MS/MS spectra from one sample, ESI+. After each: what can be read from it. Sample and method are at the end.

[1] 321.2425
321.2425/999 <precursor>
93.0699/355 <C7H9+>
107.0855/334 <C8H11+>
95.0855/332 <C7H11+>
81.0700/319 <C6H9+>
133.1011/230
135.1167/228 <C10H15+ (C10H18O3 lost)>
109.1012/221 <C8H13+>
79.0544/216 <C6H7+>
119.0854/214 <C9H11+>
121.1012/203
105.0699/200 <C8H9+>
147.1169/177 <C11H15+ (C9H18O3 lost)>
165.1272/165 <C11H17O+ (C9H16O2 lost)>
125.0960/149
151.1117/149 <C10H15O+ (C10H18O2 lost)>
275.2012/149 <C18H27O2+ (C2H6O lost)>
109.0648/140 <C7H9O+>
Result: Ion formula C20H33O3+; adduct and structure open. tR 5.3 min.

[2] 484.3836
89.0597/999 <C4H9O2+>
133.0859/565
85.1013/363 <C6H13+>
467.3575/156 <C24H51O8+ (NH3 lost)>
177.1123/142 <C8H17O4+>
327.1998/109
83.0857/98 <C6H11+>
107.0856/77 <C8H11+>
93.0699/69 <C7H9+>
95.0855/68 <C7H11+>
95.0492/53 <C6H7O+>
123.0804/53
239.1502/52
125.0960/46
109.0649/45 <C7H9O+>
105.0696/45 <C8H9+>
151.1118/45 <C10H15O+>
121.1013/44
Result: Likely formula C24H50O8 ([M+NH4]+, ion C24H54NO8+). Class: Organooxygen compounds. tR 5.7 min.
Ranked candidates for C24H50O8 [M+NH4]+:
- CCCCCCCCCCOCCOCCOCCOCCOCCOCCOCCO (0.50)
- other (0.50)

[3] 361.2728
121.1011/999
107.0855/899 <C8H11+>
95.0855/897 <C7H11+>
149.1325/815 <C11H17+>
93.0699/709 <C7H9+>
109.1012/666 <C8H13+>
125.0960/543
147.1168/485 <C11H15+>
123.0804/459
189.1273/434 <C13H17O+ (C10H20O2 lost)>
135.1167/414 <C10H15+>
81.0700/391 <C6H9+>
133.1011/332
85.0649/330 <C5H9O+>
119.0854/330 <C9H11+>
105.0699/320 <C8H9+>
111.1168/315
149.0961/309 <C10H13O+>
Result: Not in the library, but it fragments like FA 18:4 ethyl ester offset by +56.0262 = +C3H4O. Likely C23H36O3, observed as [M+H]+. The link is tentative. tR 5.4 min.

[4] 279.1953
125.0596/999 <C7H9O2+ (C10H18O lost)>
109.0648/881 <C7H9O+ (C10H18O2 lost)>
81.0700/634 <C6H9+ (C11H18O3 lost)>
279.1954/632 <precursor>
95.0855/604 <C7H11+ (C10H16O3 lost)>
127.1116/470 <C8H15O+ (C9H12O2 lost)>
107.0854/440 <C8H11+ (C9H16O3 lost)>
111.1167/427 <C8H15+ (C9H12O3 lost)>
121.1011/411
93.0698/405 <C7H9+ (C10H18O3 lost)>
109.1011/393 <C8H13+ (C9H14O3 lost)>
135.1167/372 <C10H15+ (C7H12O3 lost)>
149.1324/327 <C11H17+ (C6H10O3 lost)>
175.1117/303 <C12H15O+ (C5H12O2 lost)>
261.1848/278 <C17H25O2+ (H2O lost)>
97.0648/266 <C6H9O+ (C11H18O2 lost)>
165.0910/264 <C10H13O2+ (C7H14O lost)>
195.1015/263 <C11H15O3+ (C6H12 lost)>
Result: Ion formula C17H27O3+; adduct and structure open. tR 4.9 min.

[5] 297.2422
279.2318/999 <C18H31O2+ (H2O lost)>
95.0855/868 <C7H11+>
81.0700/804 <C6H9+>
99.0804/613 <C6H11O+ (C12H22O2 lost)>
147.1167/426 <C11H15+ (C7H18O3 lost)>
109.1012/391 <C8H13+ (C10H20O3 lost)>
121.1012/361
261.2212/332 <C18H29O+ (2 H2O lost)>
107.0855/312 <C8H11+ (C10H22O3 lost)>
93.0699/305 <C7H9+>
83.0856/260 <C6H11+>
135.1167/250 <C10H15+ (C8H18O3 lost)>
297.2432/249 <precursor>
113.0960/238 <C7H13O+ (C11H20O2 lost)>
85.1012/219 <C6H13+>
133.1011/209
97.1012/207 <C7H13+>
163.1480/194 <C12H19+ (C6H14O3 lost)>
Result: Ion formula C18H33O3+; adduct and structure open. tR 5.2 min.

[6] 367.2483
293.2109/999 <C18H29O3+ (C3H6O2 lost)>
367.2477/289 <precursor>
275.2005/168 <C18H27O2+ (C3H8O3 lost)>
125.0960/157
99.0804/144
81.0700/141 <C6H9+>
97.1011/135 <C7H13+>
107.0855/116 <C8H11+>
95.0855/111 <C7H11+>
151.1117/111 <C10H15O+>
79.0544/92 <C6H7+>
93.0698/92 <C7H9+>
109.1013/91 <C8H13+>
177.1272/80 <C12H17O+ (C9H18O4 lost)>
189.1120/75
133.1012/67
83.0857/62 <C6H11+>
95.0492/56 <C6H7O+>
Result: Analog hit: FA 18:2;O3 | [M+H-H2O]+ | delta +56.0262 | +C3H4O. Ion formula C21H35O5+. Treat the relationship as a lead only. tR 5.3 min.

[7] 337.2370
337.2361/999 <precursor>
95.0855/678 <C7H11+>
81.0700/646 <C6H9+>
93.0699/511 <C7H9+>
107.0856/466 <C8H11+>
151.1117/439 <C10H15O+ (C10H18O3 lost)>
319.2268/430 <C20H31O3+ (H2O lost)>
291.1962/428 <C18H27O3+ (C2H6O lost)>
109.1011/424 <C8H13+>
123.0804/356
121.1012/353
125.0961/314
133.1012/312
105.0699/303 <C8H9+>
119.0857/296 <C9H11+>
79.0543/286 <C6H7+>
109.0648/281 <C7H9O+>
91.0542/242 <C7H7+>
Result: Ion formula C20H33O4+; adduct and structure open. tR 5.5 min.

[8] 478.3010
227.1276/999 <C12H19O4+>
125.0960/850
443.2633/736 <C23H39O8+ (H2O + NH3 lost)>
189.1120/536 <C9H17O4+>
97.1012/489 <C7H13+>
245.1383/403 <C12H21O5+>
217.1431/270 <C11H21O4+>
107.0854/250 <C8H11+>
153.0909/209 <C9H13O2+>
273.1683/199
135.0804/187
83.0856/135 <C6H11+>
93.0700/110 <C7H9+>
81.0701/110 <C6H9+>
397.2213/100 <C21H33O7+ (C2H11NO2 lost)>
109.1012/96 <C8H13+>
171.1014/85 <C9H15O3+>
165.0910/82 <C10H13O2+>
Result: Likely formula C23H40O9 ([M+NH4]+, ion C23H44NO9+). Class: Glycerolipids. tR 5.2 min.
Ranked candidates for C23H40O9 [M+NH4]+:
- CCOC(=O)CCCCCCCC(=O)OCC(O)COC(=O)CCCCCCCC(=O)O (in silico) (0.08)
- CCOC(=O)CCCCCCCC(=O)OCC(CO)OC(=O)CCCCCCCC(=O)O (in silico) (0.06)
- CCOC(=O)CCCCCCCC(=O)OC(CO)COC(=O)CCCCCCCC(=O)O (in silico) (0.03)
- other (0.83)

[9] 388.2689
93.0699/999 <C7H9+>
91.0542/313 <C7H7+>
111.0805/175 <C7H11O+>
95.0491/156 <C6H7O+>
81.0699/102 <C6H9+>
125.0962/78
83.0856/67 <C6H11+>
97.1012/65 <C7H13+>
107.0854/50 <C8H11+>
95.0856/42 <C7H11+>
347.1531/38
109.1013/35
98.1042/34
189.1119/33
132.0652/31
190.1152/30
126.0995/29
365.1628/28
Result: Ion formula C20H38NO6+; adduct and structure open. tR 5.2 min.

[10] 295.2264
95.0855/999 <C7H11+>
107.0855/907 <C8H11+ (C10H20O3 lost)>
93.0698/833 <C7H9+>
81.0699/746 <C6H9+>
125.0961/660
277.2154/649 <C18H29O2+ (H2O lost)>
121.1011/637
109.1012/578 <C8H13+ (C10H18O3 lost)>
295.2258/571 <precursor>
119.0853/538 <C9H11+ (C9H20O3 lost)>
133.1012/535
123.0803/531
95.0491/510 <C6H7O+>
99.0440/498 <C5H7O2+ (C13H24O lost)>
135.1166/478 <C10H15+ (C8H16O3 lost)>
137.0962/442 <C9H13O+ (C9H18O2 lost)>
109.0648/424 <C7H9O+ (C11H22O2 lost)>
105.0699/393 <C8H9+ (C10H22O3 lost)>
Result: Ion formula C18H31O3+; adduct and structure open. tR 4.9 min.

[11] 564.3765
125.0960/999
189.1120/724 <C9H17O4+>
97.1012/623 <C7H13+>
387.2373/509 <C20H35O7+ (C8H19NO3 lost)>
107.0855/297 <C8H11+>
369.2274/296
227.1275/293 <C12H19O4+>
245.1385/275 <C12H21O5+>
359.2422/258 <C19H35O6+>
529.3402/200
217.1440/177 <C11H21O4+>
511.3275/169 <C28H47O8+ (2 H2O + NH3 lost)>
83.0856/159 <C6H11+>
143.1065/150 <C8H15O2+>
81.0702/150 <C6H9+>
79.0544/147 <C6H7+>
153.0913/143 <C9H13O2+>
95.0858/133 <C7H11+>
Result: Likely formula C28H50O10 ([M+NH4]+, ion C28H54NO10+). tR 5.0 min.

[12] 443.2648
125.0961/999
97.1012/844 <C7H13+>
443.2692/433
107.0855/407 <C8H11+>
227.1276/274 <C12H19O4+>
189.1120/257 <C9H17O4+>
83.0856/256 <C6H11+>
135.0804/238
81.0701/163 <C6H9+>
217.1432/153 <C11H21O4+>
79.0544/143 <C6H7+>
93.0699/137 <C7H9+>
153.0909/137 <C9H13O2+>
109.1012/106 <C8H13+>
171.1021/92 <C9H15O3+>
111.0803/68 <C7H11O+>
105.0700/66 <C8H9+>
95.0855/63 <C7H11+>
Result: Ion formula C23H39O8+; adduct and structure open. tR 5.2 min.

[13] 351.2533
179.1429/999 <C12H19O+ (C9H16O3 lost)>
93.0699/713 <C7H9+>
95.0855/564 <C7H11+>
351.2534/510 <precursor>
81.0700/505 <C6H9+>
135.1168/471 <C10H15+>
107.0855/462 <C8H11+>
121.1012/461
277.2162/454 <C18H29O2+ (C3H6O2 lost)>
79.0544/367 <C6H7+>
99.0804/360 <C6H11O+>
151.1116/343 <C10H15O+>
133.1010/338
119.0855/305 <C9H11+>
105.0698/294 <C8H9+>
161.1326/258 <C12H17+ (C9H18O4 lost)>
109.1011/250 <C8H13+>
91.0542/220 <C7H7+>
Result: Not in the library, but it fragments like FA 18:3;O offset by +56.0262 = +C3H4O. Ion C21H35O4+, neutral C21H34O4. The formula is firmer than the structure. tR 5.6 min.

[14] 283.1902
149.0961/999 <C10H13O+ (C6H14O3 lost)>
95.0855/809 <C7H11+ (C9H16O4 lost)>
121.0648/781 <C8H9O+ (C8H18O3 lost)>
81.0700/675 <C6H9+>
107.0853/622 <C8H11+ (C8H16O4 lost)>
93.0698/515 <C7H9+ (C9H18O4 lost)>
99.0440/466 <C5H7O2+ (C11H20O2 lost)>
121.1010/447
111.1167/440 <C8H15+ (C8H12O4 lost)>
145.1014/426 <C11H13+ (C5H14O4 lost)>
109.1013/391 <C8H13+ (C8H14O4 lost)>
265.1758/343
139.1116/320 <C9H15O+ (C7H12O3 lost)>
79.0544/317 <C6H7+>
225.1633/308
265.2189/307
97.0648/306 <C6H9O+ (C10H18O3 lost)>
91.0543/300 <C7H7+ (C9H20O4 lost)>
Result: Ion formula C16H27O4+; adduct and structure open. tR 5.0 min.

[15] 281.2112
281.2110/999 <precursor>
263.2005/696 <C17H27O2+ (H2O lost)>
151.1117/514 <C10H15O+ (C7H14O2 lost)>
99.0804/218
137.0960/194 <C9H13O+ (C8H16O2 lost)>
109.1011/190 <C8H13+ (C9H16O3 lost)>
95.0855/174 <C7H11+ (C10H18O3 lost)>
95.0491/169 <C6H7O+ (C11H22O2 lost)>
93.0699/159 <C7H9+ (C10H20O3 lost)>
81.0700/157 <C6H9+>
107.0855/124 <C8H11+ (C9H18O3 lost)>
79.0544/105 <C6H7+>
165.1273/93 <C11H17O+ (C6H12O2 lost)>
119.0855/88 <C9H11+ (C8H18O3 lost)>
97.1011/88 <C7H13+ (C10H16O3 lost)>
91.0542/88 <C7H7+ (C10H22O3 lost)>
81.0336/87
121.1011/84
Result: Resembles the [M+H]+ spectrum of 8-[3-oxo-2-[(E)-pent-2-enyl]cyclopenten-1-yl]octanoic acid (CCC=CCC1=C(CCCCCCCC(=O)O)CCC1=O, m/z 293.2111); the precursor differs by -C. Formula C17H28O3, [M+H]+. Treat the relationship as a lead only. tR 5.3 min.

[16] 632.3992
227.1277/999 <C12H19O4+>
125.0960/758
189.1121/718 <C9H17O4+>
97.1012/455 <C7H13+>
109.1011/373 <C8H13+>
107.0856/372 <C8H11+>
95.0857/270 <C7H11+>
409.2569/260 <C23H37O6+>
83.0493/247 <C5H7O+>
81.0701/216 <C6H9+>
579.3494/198
245.1382/191 <C12H21O5+>
415.2327/188 <C21H35O8+>
171.1015/185 <C9H15O3+>
93.0699/181 <C7H9+>
397.2213/178 <C21H33O7+>
119.0856/175 <C9H11+>
95.0490/174 <C6H7O+>
Result: Likely formula C32H54O11 ([M+NH4]+, ion C32H58NO11+). tR 5.6 min.

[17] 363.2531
209.1171/999 <C12H17O3+ (C10H18O lost)>
125.0597/250 <C7H9O2+>
95.0855/222 <C7H11+>
121.1011/222
93.0699/182 <C7H9+>
163.1116/169 <C11H15O+>
107.0856/167 <C8H11+>
191.1067/159 <C12H15O2+ (C10H20O2 lost)>
109.1012/152 <C8H13+>
363.2515/140 <precursor>
135.1168/134 <C10H15+>
81.0700/119 <C6H9+>
149.1325/112 <C11H17+>
145.1010/108 <C11H13+>
97.0648/106 <C6H9O+>
119.0855/104 <C9H11+>
149.0961/102 <C10H13O+>
99.0440/102 <C5H7O2+>
Result: Ion formula C22H35O4+; adduct and structure open. tR 5.7 min.

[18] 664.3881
227.1277/999 <C12H19O4+>
125.0961/619
189.1120/553 <C9H17O4+>
133.1012/449
97.1011/380 <C7H13+>
109.1012/353 <C8H13+>
441.2476/333 <C23H37O8+>
253.1430/276 <C14H21O4+>
151.1118/231 <C10H15O+>
459.2585/225 <C23H39O9+>
107.0854/217 <C8H11+>
415.2321/208 <C21H35O8+>
245.1384/173 <C12H21O5+>
215.1279/165 <C11H19O4+>
611.3416/159 <C32H51O11+ (2 H2O + NH3 lost)>
83.0857/159 <C6H11+>
423.2385/157
81.0700/135 <C6H9+>
Result: Likely formula C32H54O13 ([M+NH4]+, ion C32H58NO13+). tR 5.0 min.

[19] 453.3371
453.3362/999 <precursor>
435.3259/269 <C30H43O2+ (H2O lost)>
107.0855/115 <C8H11+>
95.0855/89 <C7H11+>
119.0855/78 <C9H11+>
109.1012/76 <C8H13+>
121.1011/67
81.0700/65 <C6H9+>
133.1011/62
105.0698/61 <C8H9+>
369.2419/56 <C24H33O3+ (C6H12 lost)>
93.0699/54 <C7H9+>
203.1792/53 <C15H23+>
351.2315/52 <C24H31O2+ (C6H14O lost)>
147.1166/47 <C11H15+>
145.1010/44 <C11H13+>
135.0803/41
417.3156/41 <C30H41O+ (2 H2O lost)>
Result: Ion formula C30H45O3+; adduct and structure open. tR 5.6 min.

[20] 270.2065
116.1070/999 <C6H14NO+ (C9H14O2 lost)>
270.2064/797 <precursor>
172.1331/656 <C9H18NO2+ (C6H10O lost)>
112.1121/464 <C7H14N+ (C8H14O3 lost)>
95.0855/371 <C7H11+ (C8H17NO3 lost)>
109.1012/261 <C8H13+ (C7H15NO3 lost)>
137.0959/147 <C9H13O+ (C6H15NO2 lost)>
154.1225/143 <C9H16NO+ (C6H12O2 lost)>
210.1852/124 <C13H24NO+ (C2H4O2 lost)>
88.0395/88 <C3H6NO2+ (C12H22O lost)>
93.0699/82 <C7H9+ (C8H19NO3 lost)>
155.1066/68 <C9H15O2+ (C6H13NO lost)>
126.1278/63 <C8H16N+ (C7H12O3 lost)>
99.0803/54 <C6H11O+ (C9H17NO2 lost)>
81.0700/40 <C6H9+ (C9H19NO3 lost)>
119.0857/39
95.0492/39
130.1224/27
Result: Ion formula C15H28NO3+; adduct and structure open. Class: Fatty Acyls. tR 5.0 min.

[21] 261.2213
203.1795/999 <C15H23+ (C3H6O lost)>
243.2107/616 <C18H27+ (H2O lost)>
261.2215/545 <precursor>
147.1168/483 <C11H15+ (C7H14O lost)>
133.1012/460
93.0699/395 <C7H9+ (C11H20O lost)>
107.0855/359 <C8H11+ (C10H18O lost)>
121.1011/346
187.1480/313 <C14H19+ (C4H10O lost)>
109.1012/311 <C8H13+ (C10H16O lost)>
159.1168/311 <C12H15+ (C6H14O lost)>
119.0855/297 <C9H11+ (C9H18O lost)>
95.0855/283 <C7H11+ (C11H18O lost)>
161.1325/275 <C12H17+ (C6H12O lost)>
135.1167/264 <C10H15+ (C8H14O lost)>
201.1636/260 <C15H21+ (C3H8O lost)>
173.1325/247 <C13H17+ (C5H12O lost)>
105.0699/246 <C8H9+ (C10H20O lost)>
Result: Ion formula C18H29O+; adduct and structure open. tR 5.5 min.

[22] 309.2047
291.1953/999 <C18H27O3+ (H2O lost)>
123.0804/409
273.1846/326 <C18H25O2+ (2 H2O lost)>
95.0855/307 <C7H11+>
85.0649/303 <C5H9O+>
99.0803/270 <C6H11O+>
207.1379/260
309.2058/238 <precursor>
81.0700/229 <C6H9+>
137.0960/200 <C9H13O+ (C9H16O3 lost)>
137.0596/200 <C8H9O2+ (C10H20O2 lost)>
93.0699/184 <C7H9+>
193.1223/170
107.0854/169 <C8H11+>
245.1897/153 <C17H25O+ (CH2O2 + H2O lost)>
109.1011/149 <C8H13+>
138.0630/149
105.0697/147 <C8H9+>
Result: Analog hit: FA 18:2;O3 | [M+H-2H2O]+ | delta +15.9949 | +O. That gives C18H29O4+. Probably an extra oxygen (hydroxylated or oxidized form); the site is not known. The formula is firmer than the structure. tR 5.3 min.

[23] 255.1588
227.1277/999 <C12H19O4+ (C2H4 lost)>
163.1117/971 <C11H15O+ (C3H8O3 lost)>
135.1167/636 <C10H15+ (C4H8O4 lost)>
145.1012/373 <C11H13+ (C3H10O4 lost)>
95.0855/304 <C7H11+ (C7H12O4 lost)>
107.0855/238 <C8H11+ (C6H12O4 lost)>
93.0699/207 <C7H9+ (C7H14O4 lost)>
121.1011/185
181.1223/166 <C11H17O2+ (C3H6O2 lost)>
81.0700/156 <C6H9+ (C8H14O4 lost)>
79.0544/142 <C6H7+ (C8H16O4 lost)>
107.0492/114 <C7H7O+ (C7H16O3 lost)>
119.0855/96 <C9H11+ (C5H12O4 lost)>
173.0959/79 <C12H13O+ (C2H10O3 lost)>
83.0858/75 <C6H11+ (C8H12O4 lost)>
98.9841/74
105.0699/71 <C8H9+ (C6H14O4 lost)>
95.0490/64 <C6H7O+ (C8H16O3 lost)>
Result: Likely formula C14H22O4 ([M+H]+, ion C14H23O4+). tR 4.9 min.

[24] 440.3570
89.0597/999 <C4H9O2+>
133.0859/481
85.1012/403 <C6H13+>
423.3319/277 <C22H47O7+ (NH3 lost)>
283.1749/151 <C12H27O7+ (C10H23N lost)>
177.1126/118 <C8H17O4+>
83.0856/113 <C6H11+>
93.0699/75 <C7H9+>
125.0963/73
151.1119/65 <C10H15O+>
107.0855/63 <C8H11+>
81.0700/59 <C6H9+>
251.1639/56
121.1011/52
109.1011/50 <C8H13+>
95.0856/50 <C7H11+>
147.1167/45 <C11H15+>
119.0858/43 <C9H11+>
Result: Likely formula C22H46O7 ([M+NH4]+, ion C22H50NO7+). Class: Organooxygen compounds. tR 5.7 min.
Ranked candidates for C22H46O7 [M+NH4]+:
- CCCCCCCCCCOCCOCCOCCOCCOCCOCCO (0.44)
- CC(C)CCCCCCCOCCOCCOCCOCCOCCOCCO (0.05)
- other (0.51)

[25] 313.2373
95.0855/999 <C7H11+>
155.1065/687 <C9H15O2+ (C9H18O2 lost)>
109.1012/595 <C8H13+>
93.0698/333 <C7H9+>
81.0700/308 <C6H9+>
119.0857/303 <C9H11+ (C9H22O4 lost)>
137.0961/289 <C9H13O+ (C9H20O3 lost)>
99.0804/202 <C6H11O+>
107.0854/183 <C8H11+>
125.0962/172
159.1166/171 <C12H15+ (C6H18O4 lost)>
133.1007/160
79.0544/159 <C6H7+>
109.0648/150 <C7H9O+>
151.1116/146 <C10H15O+ (C8H18O3 lost)>
121.1009/140
123.1168/136 <C9H15+ (C9H18O4 lost)>
83.0856/134 <C6H11+>
Result: Ion formula C18H33O4+; adduct and structure open. tR 5.2 min.

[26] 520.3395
184.0733/999 <C5H15NO4P+>
104.1070/734 <C5H14NO+>
86.0965/242 <C5H12N+>
520.3393/151 <precursor>
124.9999/109 <C2H6O4P+>
502.3289/62 <C26H49NO6P+ (H2O lost)>
81.0700/16
337.2740/14
95.0858/11
Result: Lipid: LPC 18:2 (C26H50NO7P, [M+H]+). tR 5.6 min.

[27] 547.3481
125.0961/999
97.1012/728 <C7H13+>
189.1121/570 <C9H17O4+>
387.2379/374 <C20H35O7+ (C8H16O3 lost)>
107.0855/274 <C8H11+>
83.0856/218 <C6H11+>
369.2271/212 <C20H33O6+ (C8H18O4 lost)>
227.1277/192 <C12H19O4+>
79.0544/165 <C6H7+>
359.2430/154 <C19H35O6+ (C9H16O4 lost)>
143.1066/149 <C8H15O2+>
153.0910/140 <C9H13O2+>
245.1381/139 <C12H21O5+>
217.1433/126 <C11H21O4+>
529.3375/124 <C28H49O9+ (H2O lost)>
81.0700/122 <C6H9+>
171.1016/93 <C9H15O3+>
511.3272/93 <C28H47O8+ (2 H2O lost)>
Result: Likely formula C28H50O10 ([M+H]+, ion C28H51O10+). tR 5.0 min.

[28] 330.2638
109.1012/999 <C8H13+>
81.0700/872 <C6H9+>
93.0699/630 <C7H9+>
277.2162/607 <C18H29O2+ (2 H2O + NH3 lost)>
173.1174/589 <C9H17O3+ (C9H19NO lost)>
95.0855/534 <C7H11+>
79.0544/436 <C6H7+>
107.0855/382 <C8H11+>
172.1331/378 <C9H18NO2+ (C9H18O2 lost)>
83.0856/340 <C6H11+>
121.1012/331
119.0854/314 <C9H11+>
295.2265/301 <C18H31O3+ (H2O + NH3 lost)>
154.1227/290 <C9H16NO+ (C9H20O3 lost)>
139.1115/252 <C9H15O+ (C9H21NO3 lost)>
105.0699/244 <C8H9+>
155.1065/238 <C9H15O2+ (C9H21NO2 lost)>
91.0541/237 <C7H7+>
Result: Ion formula C18H36NO4+; adduct and structure open. tR 5.2 min.

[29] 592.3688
125.0961/999
227.1278/945 <C12H19O4+>
189.1120/910 <C9H17O4+>
97.1012/667 <C7H13+>
387.2376/585 <C20H35O7+>
369.2271/451 <C20H33O6+>
415.2325/300 <C21H35O8+ (C8H19NO3 lost)>
171.1015/297 <C9H15O3+>
539.3204/288 <C29H47O9+ (2 H2O + NH3 lost)>
557.3315/240 <C29H49O10+ (H2O + NH3 lost)>
245.1385/227 <C12H21O5+>
107.0855/212 <C8H11+>
153.0910/188 <C9H13O2+>
83.0856/159 <C6H11+>
397.2220/133
79.0544/100 <C6H7+>
143.1066/100 <C8H15O2+>
135.0803/84
Result: Likely formula C29H50O11 ([M+NH4]+, ion C29H54NO11+). tR 5.1 min.

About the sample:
Study organism: Homo sapiens
MS platform: Q Exactive
Setting: house
Extract: ethanol
Material: surface swab
Study: Homechem LCMS data
MassIVE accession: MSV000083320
